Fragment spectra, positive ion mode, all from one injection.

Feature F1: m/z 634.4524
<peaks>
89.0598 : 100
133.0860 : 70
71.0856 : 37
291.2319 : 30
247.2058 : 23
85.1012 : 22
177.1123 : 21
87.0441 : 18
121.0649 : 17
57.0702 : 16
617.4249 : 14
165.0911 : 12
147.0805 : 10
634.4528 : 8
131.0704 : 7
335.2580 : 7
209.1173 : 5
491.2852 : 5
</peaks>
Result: Fragments: 291.2319 C19H31O2+, 133.0860 C6H13O3+, 89.0598 C4H9O2+, 71.0856 C5H11+. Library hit: Nonoxynol-9; C33H60O10; [M+NH4]+; O(CCOCCOCCOCCO)CCOCCOCCOCCOCCOc1ccc(CCCCCCCCC)cc1. Observed at 424 s.

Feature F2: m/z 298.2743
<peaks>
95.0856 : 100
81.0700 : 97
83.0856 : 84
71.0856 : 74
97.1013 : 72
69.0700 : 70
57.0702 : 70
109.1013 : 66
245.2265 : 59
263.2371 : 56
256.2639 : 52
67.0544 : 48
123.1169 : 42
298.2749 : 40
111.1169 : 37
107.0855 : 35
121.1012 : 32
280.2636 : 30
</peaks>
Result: Composition C18H36NO2+; not identified further. Estimated probability 1.00. Observed at 406 s.

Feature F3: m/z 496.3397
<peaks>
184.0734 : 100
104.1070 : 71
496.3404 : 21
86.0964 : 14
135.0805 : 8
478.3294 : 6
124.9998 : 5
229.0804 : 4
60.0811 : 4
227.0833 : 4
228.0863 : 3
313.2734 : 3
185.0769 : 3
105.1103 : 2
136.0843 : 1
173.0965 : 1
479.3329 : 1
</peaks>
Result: Assigned ions: 184.0734 C5H15NO4P+, 104.1070 C5H14NO+, 86.0964 C5H12N+. lysophosphatidylcholine; LPC 16:0; C24H50NO7P; [M+H]+. The spectrum gives chain length, not branching or attachment site. Observed at 392 s.

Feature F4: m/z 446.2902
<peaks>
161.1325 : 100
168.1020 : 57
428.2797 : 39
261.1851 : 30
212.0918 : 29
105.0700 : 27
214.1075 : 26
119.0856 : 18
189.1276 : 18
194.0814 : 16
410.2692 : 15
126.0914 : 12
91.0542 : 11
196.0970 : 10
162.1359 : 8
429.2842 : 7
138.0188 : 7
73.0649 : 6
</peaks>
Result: Composition C26H40NO5+; not identified further. Estimated probability 0.98. Observed at 385 s.

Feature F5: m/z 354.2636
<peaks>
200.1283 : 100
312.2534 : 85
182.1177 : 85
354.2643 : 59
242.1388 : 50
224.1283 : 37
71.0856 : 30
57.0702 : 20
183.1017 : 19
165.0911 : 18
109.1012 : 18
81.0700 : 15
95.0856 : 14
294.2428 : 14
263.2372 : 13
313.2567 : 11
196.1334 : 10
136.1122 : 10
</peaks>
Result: Fragments: 312.2534 C18H34NO3+, 242.1388 C12H20NO4+, 224.1283 C12H18NO3+, 200.1283 C10H18NO3+, 182.1177 C10H16NO2+, 71.0856 C5H11+. Composition C20H36NO4+; not identified further. Estimated probability 1.00. Observed at 392 s.

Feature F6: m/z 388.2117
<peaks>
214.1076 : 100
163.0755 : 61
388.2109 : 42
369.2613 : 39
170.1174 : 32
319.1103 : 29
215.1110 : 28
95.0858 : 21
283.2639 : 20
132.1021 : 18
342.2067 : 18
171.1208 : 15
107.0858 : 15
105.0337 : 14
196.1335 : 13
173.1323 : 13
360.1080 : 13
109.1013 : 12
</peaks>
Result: Main product ions: 214.1076 C10H16NO4+, 170.1174 C9H16NO2+, 163.0755 C10H11O2+, 95.0858 C7H11+. Composition C22H30NO5+; not identified further. Estimated probability 0.93. Observed at 405 s.

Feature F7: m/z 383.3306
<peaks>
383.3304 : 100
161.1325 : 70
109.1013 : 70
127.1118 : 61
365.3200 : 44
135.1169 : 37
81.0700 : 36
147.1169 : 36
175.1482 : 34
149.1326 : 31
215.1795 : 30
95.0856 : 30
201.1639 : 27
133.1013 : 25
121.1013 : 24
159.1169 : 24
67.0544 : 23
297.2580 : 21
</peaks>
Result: Fragment formulas: 365.3200 C27H41+, 161.1325 C12H17+, 135.1169 C10H15+, 127.1118 C8H15O+, 109.1013 C8H13+, 81.0700 C6H9+. Composition C27H43O+; not identified further. Class: Steroids and steroid derivatives. Estimated probability 1.00. Observed at 392 s.
Candidates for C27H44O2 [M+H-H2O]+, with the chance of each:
24-oxocholesterol (LMST01010133), CC(C)C(=O)CCC(C)C1CCC2C3CC=C4CC(O)CCC4(C)C3CCC12C, p=0.11
something else, p=0.89

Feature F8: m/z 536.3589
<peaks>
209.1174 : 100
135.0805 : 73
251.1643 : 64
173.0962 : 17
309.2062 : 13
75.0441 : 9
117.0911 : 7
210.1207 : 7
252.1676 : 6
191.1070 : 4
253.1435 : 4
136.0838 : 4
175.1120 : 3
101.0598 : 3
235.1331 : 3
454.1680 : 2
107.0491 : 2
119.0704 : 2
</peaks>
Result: Likely formula C30H46O7 ([M+NH4]+, ion C30H50NO7+). Class: Benzene and substituted derivatives. Estimated probability 0.97. Observed at 409 s.

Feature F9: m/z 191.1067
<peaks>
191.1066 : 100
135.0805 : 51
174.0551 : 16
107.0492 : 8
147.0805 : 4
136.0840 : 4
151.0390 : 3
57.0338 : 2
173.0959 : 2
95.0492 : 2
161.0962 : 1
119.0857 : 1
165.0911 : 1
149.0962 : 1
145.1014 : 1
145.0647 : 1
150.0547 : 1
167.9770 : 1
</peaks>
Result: Fragment formulas: 135.0805 C9H11O+, 107.0492 C7H7O+. Composition C12H15O2+; not identified further. Estimated probability 1.00. Observed at 402 s.

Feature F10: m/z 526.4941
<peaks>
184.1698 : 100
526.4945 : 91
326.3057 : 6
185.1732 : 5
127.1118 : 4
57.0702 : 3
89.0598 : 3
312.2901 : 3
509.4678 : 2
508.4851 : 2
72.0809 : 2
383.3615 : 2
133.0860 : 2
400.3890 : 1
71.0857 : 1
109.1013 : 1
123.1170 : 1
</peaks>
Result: Fragment formulas: 326.3057 C20H40NO2+, 184.1698 C11H22NO+, 127.1118 C8H15O+. Likely formula C31H63N3O3 ([M+H]+, ion C31H64N3O3+). Estimated probability 0.70. Observed at 436 s.
Candidates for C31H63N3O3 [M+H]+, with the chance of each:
CCCCCCCC(=O)NCCCNCCCCNC(=O)CCCCCCCCCCCCCCCO (in silico), p=0.06
CCCCCCCCCCCCCC(O)CC(=O)NCCCCNCCCNC(=O)CCCCCCC (in silico), p=0.04
something else, p=0.90

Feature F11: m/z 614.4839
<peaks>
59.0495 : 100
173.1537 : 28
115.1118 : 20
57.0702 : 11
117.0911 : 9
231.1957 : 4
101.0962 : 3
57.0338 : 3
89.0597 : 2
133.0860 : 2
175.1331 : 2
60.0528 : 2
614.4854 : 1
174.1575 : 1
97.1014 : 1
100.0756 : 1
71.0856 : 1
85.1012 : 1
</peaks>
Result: Likely formula C31H64O10 ([M+NH4]+, ion C31H68NO10+). Class: Organooxygen compounds. Estimated probability 0.95. Observed at 433 s.
Candidates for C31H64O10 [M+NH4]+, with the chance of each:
CCCCOCC(C)OCC(C)OCC(C)OCC(C)OCC(C)OCC(C)OCC(C)OCC(C)OCC(C)O, p=0.46
CCCCOC(C)COC(C)COC(C)COC(C)COC(C)COC(C)COC(C)COC(C)COC(C)CO, p=0.09
something else, p=0.45

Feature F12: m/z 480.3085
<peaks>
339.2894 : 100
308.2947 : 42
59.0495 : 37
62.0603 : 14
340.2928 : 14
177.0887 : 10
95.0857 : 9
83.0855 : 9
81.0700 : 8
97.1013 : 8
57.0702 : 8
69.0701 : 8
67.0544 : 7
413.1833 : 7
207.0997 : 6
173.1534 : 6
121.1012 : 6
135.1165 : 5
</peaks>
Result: lysophosphatidylethanolamine; LPE 18:1; C23H46NO7P; [M+H]+. Observed at 397 s.

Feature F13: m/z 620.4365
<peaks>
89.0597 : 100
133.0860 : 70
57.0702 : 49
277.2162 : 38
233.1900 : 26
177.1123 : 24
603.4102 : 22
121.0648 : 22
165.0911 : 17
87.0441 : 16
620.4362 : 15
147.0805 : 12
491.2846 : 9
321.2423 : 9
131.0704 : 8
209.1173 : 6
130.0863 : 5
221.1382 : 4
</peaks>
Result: Composition C32H62NO10+; not identified further. Estimated probability 1.00. Observed at 399 s.

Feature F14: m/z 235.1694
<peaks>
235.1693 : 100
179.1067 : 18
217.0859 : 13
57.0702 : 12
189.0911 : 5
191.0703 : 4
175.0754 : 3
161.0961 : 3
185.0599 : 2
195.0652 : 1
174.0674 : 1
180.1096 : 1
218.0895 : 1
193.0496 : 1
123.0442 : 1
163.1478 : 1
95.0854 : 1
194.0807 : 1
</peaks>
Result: Likely formula C15H22O2 ([M+H]+, ion C15H23O2+). Estimated probability 0.97. Observed at 413 s.
Candidates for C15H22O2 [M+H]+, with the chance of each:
3,5-Ditert-butyl-4-hydroxybenzaldehyde, CC(C)(C)c1cc(C=O)cc(C(C)(C)C)c1O, p=0.39
3,5-Di-tert-butylsalicylaldehyde, CC(C)(C)c1cc(C=O)c(O)c(C(C)(C)C)c1, p=0.19
3,5-Di-tert-butylbenzoic acid, CC(C)(C)c1cc(C(=O)O)cc(C(C)(C)C)c1, p=0.04
something else, p=0.38

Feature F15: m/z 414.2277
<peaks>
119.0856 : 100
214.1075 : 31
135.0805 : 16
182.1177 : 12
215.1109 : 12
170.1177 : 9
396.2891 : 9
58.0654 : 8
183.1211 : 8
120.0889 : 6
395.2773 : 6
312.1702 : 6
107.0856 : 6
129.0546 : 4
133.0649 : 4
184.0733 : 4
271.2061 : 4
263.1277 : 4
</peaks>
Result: Composition C24H32NO5+; not identified further. Estimated probability 0.93. Observed at 406 s.

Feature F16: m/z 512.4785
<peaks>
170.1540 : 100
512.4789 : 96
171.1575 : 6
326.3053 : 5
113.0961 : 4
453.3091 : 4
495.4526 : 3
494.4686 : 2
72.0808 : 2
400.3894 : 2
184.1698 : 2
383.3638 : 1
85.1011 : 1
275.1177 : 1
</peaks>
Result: Peaks explained: 326.3053 C20H40NO2+, 170.1540 C10H20NO+, 113.0961 C7H13O+. Best ion formula, uncertain: C30H62N3O3+. Estimated probability 0.67. Observed at 421 s.

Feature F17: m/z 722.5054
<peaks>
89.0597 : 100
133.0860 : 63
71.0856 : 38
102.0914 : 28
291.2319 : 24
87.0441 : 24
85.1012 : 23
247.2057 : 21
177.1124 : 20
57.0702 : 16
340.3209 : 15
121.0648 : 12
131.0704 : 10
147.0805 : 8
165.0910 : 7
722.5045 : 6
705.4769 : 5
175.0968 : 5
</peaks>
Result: Fragments: 133.0860 C6H13O3+, 89.0597 C4H9O2+. Composition C37H72NO12+; not identified further. Estimated probability 0.98. Observed at 420 s.

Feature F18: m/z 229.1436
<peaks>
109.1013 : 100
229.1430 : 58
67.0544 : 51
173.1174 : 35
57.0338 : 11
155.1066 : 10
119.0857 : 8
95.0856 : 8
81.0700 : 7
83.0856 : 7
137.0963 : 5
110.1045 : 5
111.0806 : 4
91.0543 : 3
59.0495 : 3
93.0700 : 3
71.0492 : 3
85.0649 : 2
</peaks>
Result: Peaks explained: 173.1174 C9H17O3+, 155.1066 C9H15O2+, 119.0857 C9H11+, 109.1013 C8H13+, 67.0544 C5H7+, 57.0338 C3H5O+. Likely formula C12H20O4 ([M+H]+, ion C12H21O4+). Estimated probability 0.96. Observed at 441 s.

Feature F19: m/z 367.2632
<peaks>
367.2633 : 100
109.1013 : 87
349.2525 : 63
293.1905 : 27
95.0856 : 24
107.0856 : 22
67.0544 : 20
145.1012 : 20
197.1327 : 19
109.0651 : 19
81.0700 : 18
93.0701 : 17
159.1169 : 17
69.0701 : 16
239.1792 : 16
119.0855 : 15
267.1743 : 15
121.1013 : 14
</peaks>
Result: Composition C25H35O2+; not identified further. Class: Prenol lipids. Estimated probability 1.00. Observed at 430 s.

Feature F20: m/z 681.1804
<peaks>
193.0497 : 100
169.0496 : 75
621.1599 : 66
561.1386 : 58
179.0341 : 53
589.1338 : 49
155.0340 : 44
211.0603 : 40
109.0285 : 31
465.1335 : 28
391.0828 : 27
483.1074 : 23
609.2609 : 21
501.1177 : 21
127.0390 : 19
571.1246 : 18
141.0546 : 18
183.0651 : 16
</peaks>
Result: Likely formula C34H32O15 ([M+H]+, ion C34H33O15+). Class: Benzopyrans. Estimated probability 0.93. Observed at 404 s.
Candidates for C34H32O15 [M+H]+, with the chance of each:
COC(=O)C12Oc3c(c(O)cc(C)c3-c3ccc4c(c3O)C(=O)C3C(=O)CC(C)C(O)C3(C(=O)OC)O4)C(=O)C1C(=O)CCC2OC(C)=O, p=0.20
COC(=O)C12Oc3cc(C)c(-c4ccc(O)c5c4OC4(C(=O)OC)C(C(=O)CC(C)C4OC(C)=O)C5=O)c(O)c3C(=O)C1C(=O)CCC2O, p=0.11
something else, p=0.69

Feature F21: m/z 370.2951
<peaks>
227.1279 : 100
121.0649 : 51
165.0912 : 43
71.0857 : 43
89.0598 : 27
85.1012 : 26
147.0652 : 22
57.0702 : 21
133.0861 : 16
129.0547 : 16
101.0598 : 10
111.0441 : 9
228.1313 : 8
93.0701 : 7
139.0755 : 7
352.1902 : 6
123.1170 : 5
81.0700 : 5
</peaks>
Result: Fragment formulas: 227.1279 C12H19O4+, 165.0912 C10H13O2+, 121.0649 C8H9O+. Likely formula C21H36O4 ([M+NH4]+, ion C21H40NO4+). Class: Phenol ethers. Estimated probability 0.94. Observed at 428 s.
Candidates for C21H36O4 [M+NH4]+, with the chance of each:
CCCCCCC(C)(C)c1ccc(OCCOCCOCCO)cc1, p=0.30
something else, p=0.70

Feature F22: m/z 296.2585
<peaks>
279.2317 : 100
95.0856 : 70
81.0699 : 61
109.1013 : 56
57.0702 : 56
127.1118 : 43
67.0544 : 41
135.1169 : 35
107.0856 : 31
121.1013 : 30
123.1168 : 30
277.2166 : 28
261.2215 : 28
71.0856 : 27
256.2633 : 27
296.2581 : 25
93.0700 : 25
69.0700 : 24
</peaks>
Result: Peaks explained: 279.2317 C18H31O2+, 109.1013 C8H13+, 95.0856 C7H11+, 81.0699 C6H9+. Composition C18H34NO2+; not identified further. Estimated probability 1.00. Observed at 385 s.

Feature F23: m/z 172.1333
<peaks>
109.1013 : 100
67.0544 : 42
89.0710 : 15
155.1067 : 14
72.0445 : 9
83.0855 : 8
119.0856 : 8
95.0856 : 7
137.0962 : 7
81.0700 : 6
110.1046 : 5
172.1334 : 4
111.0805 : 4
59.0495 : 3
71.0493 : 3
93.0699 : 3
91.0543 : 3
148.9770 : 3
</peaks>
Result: Assigned ions: 109.1013 C8H13+, 67.0544 C5H7+. Composition C9H18NO2+; not identified further. Estimated probability 1.00. Observed at 429 s.

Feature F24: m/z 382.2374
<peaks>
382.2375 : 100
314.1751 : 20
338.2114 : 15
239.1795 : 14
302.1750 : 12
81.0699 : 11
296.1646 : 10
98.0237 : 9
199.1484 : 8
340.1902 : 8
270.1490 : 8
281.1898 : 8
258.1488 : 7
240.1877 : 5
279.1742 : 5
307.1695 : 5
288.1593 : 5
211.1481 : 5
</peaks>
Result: Assigned ions: 338.2114 C22H28NO2+, 314.1751 C19H24NO3+. Composition C24H32NO3+; not identified further. Estimated probability 1.00. Observed at 416 s.

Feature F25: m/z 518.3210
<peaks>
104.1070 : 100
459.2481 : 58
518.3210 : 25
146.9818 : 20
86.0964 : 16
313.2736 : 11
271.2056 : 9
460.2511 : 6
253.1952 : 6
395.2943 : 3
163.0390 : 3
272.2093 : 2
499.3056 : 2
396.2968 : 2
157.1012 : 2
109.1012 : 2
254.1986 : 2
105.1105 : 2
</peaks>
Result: C24H50NO7P, seen as [M+Na]+: LPC 16:0. The spectrum gives chain length, not branching or attachment site. Class: lysophosphatidylcholine. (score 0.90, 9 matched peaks). Observed at 386 s.

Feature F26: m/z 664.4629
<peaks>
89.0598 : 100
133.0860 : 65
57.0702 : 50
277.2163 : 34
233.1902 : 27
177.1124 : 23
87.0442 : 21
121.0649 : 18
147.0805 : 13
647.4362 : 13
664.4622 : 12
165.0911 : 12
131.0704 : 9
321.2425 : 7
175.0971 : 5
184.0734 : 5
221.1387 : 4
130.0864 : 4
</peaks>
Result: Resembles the [M+NH4]+ spectrum of Nonoxynol-9 (CCCCCCCCCc1ccc(OCCOCCOCCOCCOCCOCCOCCOCCOCCO)cc1, m/z 634.4525); the precursor differs by +CH2O. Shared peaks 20, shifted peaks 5. So [M+NH4]+ of C34H62O11. The scaffold is a hypothesis. Observed at 398 s.

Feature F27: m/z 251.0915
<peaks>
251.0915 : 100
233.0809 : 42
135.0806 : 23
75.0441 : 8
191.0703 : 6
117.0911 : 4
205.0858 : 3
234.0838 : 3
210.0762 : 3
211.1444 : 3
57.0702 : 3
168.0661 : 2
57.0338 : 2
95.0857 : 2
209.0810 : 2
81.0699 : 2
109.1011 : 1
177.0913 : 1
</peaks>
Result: Best structure, with high confidence: Citrinin, CC1=C2C(=COC(C)C2C)C(=O)C(C(=O)O)=C1O (C13H14O5, [M+H]+). Estimated probability 1.00. Observed at 407 s.
Candidates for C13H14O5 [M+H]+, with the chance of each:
Citrinin, CC1=C2C(=COC(C)C2C)C(=O)C(C(=O)O)=C1O, p=1.00
something else, p=0.00

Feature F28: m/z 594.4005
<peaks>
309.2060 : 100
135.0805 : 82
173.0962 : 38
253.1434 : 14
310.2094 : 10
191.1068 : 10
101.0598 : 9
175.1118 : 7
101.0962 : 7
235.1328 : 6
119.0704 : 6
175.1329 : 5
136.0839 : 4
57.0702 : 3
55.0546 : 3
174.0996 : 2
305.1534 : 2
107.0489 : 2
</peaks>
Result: Likely formula C33H52O8 ([M+NH4]+, ion C33H56NO8+). Class: Benzene and substituted derivatives. Estimated probability 0.99. Observed at 427 s.
Candidates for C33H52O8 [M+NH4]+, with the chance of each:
CCCCOCCOCC(O)COc1ccc(C(C)(C)c2ccc(OCC(O)COCCOCCCC)cc2)cc1 (in silico), p=0.21
something else, p=0.79

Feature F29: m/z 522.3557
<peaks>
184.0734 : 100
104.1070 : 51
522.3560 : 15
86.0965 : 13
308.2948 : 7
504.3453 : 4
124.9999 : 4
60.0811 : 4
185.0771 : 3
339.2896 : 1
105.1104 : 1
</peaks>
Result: [M+H]+ of LPC 18:1, C26H52NO7P (rule-based lipid annotation). Observed at 399 s.

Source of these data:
Acquired on: Q Exactive
Method: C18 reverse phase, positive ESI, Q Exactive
Run type: blank
Project: Chemical and Genetic Fungal Diversity
Accession: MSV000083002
